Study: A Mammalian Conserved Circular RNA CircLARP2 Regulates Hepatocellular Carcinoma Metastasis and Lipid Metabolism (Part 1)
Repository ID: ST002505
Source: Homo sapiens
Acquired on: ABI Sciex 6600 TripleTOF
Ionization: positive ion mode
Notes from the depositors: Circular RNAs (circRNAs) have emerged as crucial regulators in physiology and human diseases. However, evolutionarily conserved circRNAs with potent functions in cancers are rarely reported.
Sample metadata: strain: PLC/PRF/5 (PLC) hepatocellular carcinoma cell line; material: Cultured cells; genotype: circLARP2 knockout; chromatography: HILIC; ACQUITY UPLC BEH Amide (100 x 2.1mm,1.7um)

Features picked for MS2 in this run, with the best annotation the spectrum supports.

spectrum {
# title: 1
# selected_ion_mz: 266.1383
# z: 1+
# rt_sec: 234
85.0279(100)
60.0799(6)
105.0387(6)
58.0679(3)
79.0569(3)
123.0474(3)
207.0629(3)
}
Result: The ion is C14H20NO4+. Confidence 1.00.
Assigned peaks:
  60.0799: C3H10N+
  85.0279: C4H5O2+ loss of C10H15NO2

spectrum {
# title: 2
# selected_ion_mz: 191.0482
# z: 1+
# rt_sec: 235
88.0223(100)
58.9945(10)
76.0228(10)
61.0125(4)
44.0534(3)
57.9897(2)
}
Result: C6H11N2O3S+; most likely C6H10N2O3S as [M+H]+. No structure assigned. Class: Carboxylic acids and derivatives. Confidence 0.98.
Assigned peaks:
  58.9945: C2H3S+ loss of C4H8N2O3
  76.0228: C2H6NS+ loss of C4H5NO3
  88.0223: C3H6NS+ loss of C3H5NO3
Structure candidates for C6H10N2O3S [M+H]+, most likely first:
  22% 2-[[(4R)-1,3-thiazolidine-4-carbonyl]amino]acetic acid, O=C(O)CNC(=O)C1CSCN1 (in silico)
  78% other

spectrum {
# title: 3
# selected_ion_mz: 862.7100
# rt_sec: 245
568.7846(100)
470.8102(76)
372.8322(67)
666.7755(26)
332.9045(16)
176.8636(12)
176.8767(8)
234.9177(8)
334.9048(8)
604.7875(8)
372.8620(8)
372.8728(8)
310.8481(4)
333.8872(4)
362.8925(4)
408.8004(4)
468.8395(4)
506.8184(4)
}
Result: Not annotated.

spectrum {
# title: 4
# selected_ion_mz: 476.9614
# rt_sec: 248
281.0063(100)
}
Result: No confident match or formula.

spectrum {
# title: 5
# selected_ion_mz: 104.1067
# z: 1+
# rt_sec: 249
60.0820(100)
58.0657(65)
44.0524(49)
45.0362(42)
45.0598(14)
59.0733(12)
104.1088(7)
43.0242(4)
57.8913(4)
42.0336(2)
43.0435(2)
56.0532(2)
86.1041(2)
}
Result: Putatively Choline (C5H14NO, [M]+): C[N+](C)(C)CCO Regioisomers cannot be ruled out by MS2. Belongs to Organic nitrogen compounds / Organonitrogen compounds.
Assigned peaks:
  42.0336: C2H4N+ loss of C3H10O
  58.0657: C3H8N+ dimethyliminium
  60.0820: C3H10N+ protonated trimethylamine

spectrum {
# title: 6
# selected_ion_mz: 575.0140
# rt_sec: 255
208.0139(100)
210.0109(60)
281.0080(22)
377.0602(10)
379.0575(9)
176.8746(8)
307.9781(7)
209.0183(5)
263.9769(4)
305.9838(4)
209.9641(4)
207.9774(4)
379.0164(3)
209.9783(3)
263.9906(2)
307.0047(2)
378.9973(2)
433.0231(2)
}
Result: Unknown.

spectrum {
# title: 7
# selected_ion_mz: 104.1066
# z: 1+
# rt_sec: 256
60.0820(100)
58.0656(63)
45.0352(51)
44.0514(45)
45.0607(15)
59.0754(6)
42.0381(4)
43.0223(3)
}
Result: The ion is C5H14NO+. Another ion of the same compound would help confirm this. Confidence 0.95.
Assigned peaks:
  58.0656: C3H8N+ loss of C2H6O
  60.0820: C3H10N+ loss of C2H4O

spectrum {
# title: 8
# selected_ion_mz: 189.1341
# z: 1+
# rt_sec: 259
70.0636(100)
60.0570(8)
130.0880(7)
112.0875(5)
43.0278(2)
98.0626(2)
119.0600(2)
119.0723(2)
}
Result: C7H17N4O2+; most likely C7H16N4O2 as [M+H]+. No structure assigned. Class: Carboxylic acids and derivatives. Confidence 0.98.
Assigned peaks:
  70.0636: C4H8N+ loss of C3H9N3O2
  112.0875: C5H10N3+ loss of C2H7NO2
Structure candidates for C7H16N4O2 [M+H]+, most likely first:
  14% Arginine methyl ester, COC(=O)C(N)CCCN=C(N)N
  86% other

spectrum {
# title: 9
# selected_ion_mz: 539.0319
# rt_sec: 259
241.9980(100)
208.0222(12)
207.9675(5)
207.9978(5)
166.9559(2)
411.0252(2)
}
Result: No confident match or formula.

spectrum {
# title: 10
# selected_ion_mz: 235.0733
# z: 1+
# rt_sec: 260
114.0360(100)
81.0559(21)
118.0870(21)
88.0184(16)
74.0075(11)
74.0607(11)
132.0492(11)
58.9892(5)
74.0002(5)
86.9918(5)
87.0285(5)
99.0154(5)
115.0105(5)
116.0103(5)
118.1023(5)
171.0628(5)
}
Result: C8H15N2O4S+; most likely C8H14N2O4S as [M+H]+. No structure assigned. Class: Carboxylic acids and derivatives. Confidence 0.92.
Assigned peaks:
  74.0607: C3H8NO+ loss of C5H7NO3S
  114.0360: C5H8NS+ loss of C3H7NO4
  118.0870: C5H12NO2+ loss of C3H3NO2S
  132.0492: C5H10NOS+ loss of C3H5NO3

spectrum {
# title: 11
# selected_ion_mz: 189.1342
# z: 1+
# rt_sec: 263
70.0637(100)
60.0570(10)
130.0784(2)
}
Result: C7H17N4O2+; most likely C7H16N4O2 as [M+H]+. No structure assigned. Class: Carboxylic acids and derivatives. Confidence 0.99.
Assigned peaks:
  70.0637: C4H8N+ loss of C3H9N3O2
Structure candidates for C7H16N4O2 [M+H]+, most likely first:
  14% Arginine methyl ester, COC(=O)C(N)CCCN=C(N)N
  86% other

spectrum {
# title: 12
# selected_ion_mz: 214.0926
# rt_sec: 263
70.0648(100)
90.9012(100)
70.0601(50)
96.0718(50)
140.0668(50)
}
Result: No annotation.

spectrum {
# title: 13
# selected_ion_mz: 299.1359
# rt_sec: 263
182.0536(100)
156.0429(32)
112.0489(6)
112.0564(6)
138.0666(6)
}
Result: Not annotated.

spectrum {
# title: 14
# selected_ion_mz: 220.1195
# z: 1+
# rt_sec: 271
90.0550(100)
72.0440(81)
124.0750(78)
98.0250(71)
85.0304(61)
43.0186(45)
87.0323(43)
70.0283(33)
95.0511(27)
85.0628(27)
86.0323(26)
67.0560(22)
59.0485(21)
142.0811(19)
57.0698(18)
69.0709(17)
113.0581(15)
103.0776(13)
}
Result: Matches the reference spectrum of pantothenic acid. Formula C9H17NO5, ion [M+H]+, structure CC(C)(CO)C(O)C(=O)NCCC(=O)O. Regioisomers cannot be ruled out by MS2. Class: Organooxygen compounds.
Assigned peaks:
  43.0186: C2H3O+ loss of C7H15NO4
  57.0698: C4H9+ loss of C5H9NO5
  59.0485: C3H7O+ loss of C6H11NO4
  69.0709: C5H9+ loss of C4H9NO5
  70.0283: C3H4NO+ loss of C6H14O4
  72.0440: C3H6NO+ loss of C6H12O4
  90.0550: C3H8NO2+ loss of C6H10O3
  98.0250: C4H4NO2+ loss of C5H14O3
  113.0581: C6H9O2+ loss of C3H9NO3
  124.0750: C7H10NO+ loss of C2H8O4

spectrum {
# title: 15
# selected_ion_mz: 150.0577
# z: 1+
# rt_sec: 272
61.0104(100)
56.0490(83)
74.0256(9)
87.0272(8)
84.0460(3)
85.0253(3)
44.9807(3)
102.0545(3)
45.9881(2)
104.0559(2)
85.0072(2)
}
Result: [M+H]+ of Methionine (C5H11NO2S); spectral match. CSCCC(N)C(=O)O. (Carboxylic acids and derivatives).
Assigned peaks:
  44.9807: CHS+ loss of C4H11NO2
  56.0490: C3H6N+ loss of C2H6O2S
  61.0104: C2H5S+ loss of C3H7NO2
  87.0272: C4H7S+ loss of CH5NO2
  102.0545: C4H8NO2+ loss of CH4S

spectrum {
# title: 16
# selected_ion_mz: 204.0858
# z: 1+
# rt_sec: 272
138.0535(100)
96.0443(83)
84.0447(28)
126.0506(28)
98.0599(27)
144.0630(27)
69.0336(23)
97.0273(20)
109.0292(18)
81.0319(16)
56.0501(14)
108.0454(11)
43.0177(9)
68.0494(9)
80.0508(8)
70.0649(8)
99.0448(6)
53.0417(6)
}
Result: The ion is C8H14NO5+. Another ion of the same compound would help confirm this. Confidence 0.98.
Assigned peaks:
  43.0177: C2H3O+ loss of C6H11NO4
  56.0501: C3H6N+ loss of C5H8O5
  68.0494: C4H6N+ loss of C4H8O5
  69.0336: C4H5O+ loss of C4H9NO4
  70.0649: C4H8N+ loss of C4H6O5
  80.0508: C5H6N+ loss of C3H8O5
  81.0319: C5H5O+ loss of C3H9NO4
  84.0447: C4H6NO+ loss of C4H8O4
  96.0443: C5H6NO+ loss of C3H8O4
  97.0273: C5H5O2+ loss of C3H9NO3
  98.0599: C5H8NO+ loss of C3H6O4
  99.0448: C5H7O2+ loss of C3H7NO3
  108.0454: C6H6NO+ loss of C2H8O4
  109.0292: C6H5O2+ loss of C2H9NO3
  138.0535: C7H8NO2+ loss of CH6O3

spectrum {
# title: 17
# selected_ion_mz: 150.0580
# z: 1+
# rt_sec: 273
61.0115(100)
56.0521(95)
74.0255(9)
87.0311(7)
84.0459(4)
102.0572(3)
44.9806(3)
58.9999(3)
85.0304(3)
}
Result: Methionine, C5H11NO2S, [M+H]+, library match (level 2). SMILES CSCCC(N)C(=O)O. (Organic acids and derivatives / Carboxylic acids and derivatives).
Assigned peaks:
  44.9806: CHS+ loss of C4H11NO2
  61.0115: C2H5S+ loss of C3H7NO2

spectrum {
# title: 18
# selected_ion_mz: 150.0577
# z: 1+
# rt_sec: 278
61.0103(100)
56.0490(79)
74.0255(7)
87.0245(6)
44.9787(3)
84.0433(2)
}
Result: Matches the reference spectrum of Methionine. Formula C5H11NO2S, ion [M+H]+, structure CSCCC(N)C(=O)O. A positional isomer or stereoisomer could give the same spectrum. Belongs to Organic acids and derivatives / Carboxylic acids and derivatives.
Assigned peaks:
  44.9787: CHS+ loss of C4H11NO2
  56.0490: C3H6N+ loss of C2H6O2S
  61.0103: C2H5S+ loss of C3H7NO2
  84.0433: C4H6NO+ loss of CH6OS

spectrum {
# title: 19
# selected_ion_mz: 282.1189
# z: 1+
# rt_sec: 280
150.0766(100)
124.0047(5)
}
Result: The ion is C11H16N5O4+. Class: Purine nucleosides. Confidence 0.96.

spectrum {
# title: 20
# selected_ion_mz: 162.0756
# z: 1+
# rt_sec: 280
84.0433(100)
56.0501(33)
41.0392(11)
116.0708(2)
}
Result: C6H12NO4+; most likely C6H11NO4 as [M+H]+. No structure assigned. Class: Carboxylic acids and derivatives. Confidence 0.99.
Assigned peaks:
  41.0392: C3H5+ loss of C3H7NO4
  56.0501: C3H6N+ loss of C3H6O4
  84.0433: C4H6NO+ loss of C2H6O3
Structure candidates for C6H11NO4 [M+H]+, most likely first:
  43% Glutamic acid gamma methyl ester, COC(=O)CCC(N)C(=O)O
  6% methyl glutamate, COC(=O)C(N)CCC(=O)O
  51% other
